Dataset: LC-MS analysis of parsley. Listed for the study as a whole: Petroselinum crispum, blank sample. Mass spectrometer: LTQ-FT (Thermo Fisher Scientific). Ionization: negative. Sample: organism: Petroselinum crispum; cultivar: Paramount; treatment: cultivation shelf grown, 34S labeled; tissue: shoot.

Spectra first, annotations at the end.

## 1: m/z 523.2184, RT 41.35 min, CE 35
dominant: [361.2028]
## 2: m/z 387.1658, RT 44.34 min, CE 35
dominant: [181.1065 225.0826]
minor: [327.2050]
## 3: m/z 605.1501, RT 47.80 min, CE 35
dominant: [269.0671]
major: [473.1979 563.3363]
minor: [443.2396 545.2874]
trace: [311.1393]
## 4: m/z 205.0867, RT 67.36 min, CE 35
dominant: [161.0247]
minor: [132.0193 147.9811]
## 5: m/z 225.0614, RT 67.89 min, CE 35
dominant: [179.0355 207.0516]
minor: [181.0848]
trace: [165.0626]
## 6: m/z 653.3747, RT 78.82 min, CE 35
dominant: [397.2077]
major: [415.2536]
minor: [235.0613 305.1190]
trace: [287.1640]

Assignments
1 (523.2184): Composition C26H35O11-; not identified further.
Peak assignments: 361.2028 C21H29O5-
2 (387.1658): Level 4: C20H25FN4OS | [M-H]-.
3 (605.1501): Composition C28H29O15-; not identified further.
Ranked candidates for C28H32O16 [M-H-H2O]-: isorhamnetin-3-O-rutinoside, COc1cc(-c2oc3cc(O)cc(O)c3c(=O)c2OC2OC(COC3OC(C)C(O)C(O)C3O)C(O)C(O)C2O)ccc1O: 0.13; something else: 0.87
Peak assignments: 269.0671 C12H13O7-
4 (205.0867): Composition C12H13O3-; not identified further.
Peak assignments: 161.0247 C9H5O3-
5 (225.0614): Composition C7H13O8-; not identified further. Likely class: Organooxygen compounds.
Peak assignments: 207.0516 C7H11O7-
6 (653.3747): Level 4: C31H57O14-.
Peak assignments: 235.0613 C12H11O5-; 287.1640 C18H23O3-; 305.1190 C20H17O3-; 397.2077 C17H33O10-; 415.2536 C18H39O10-
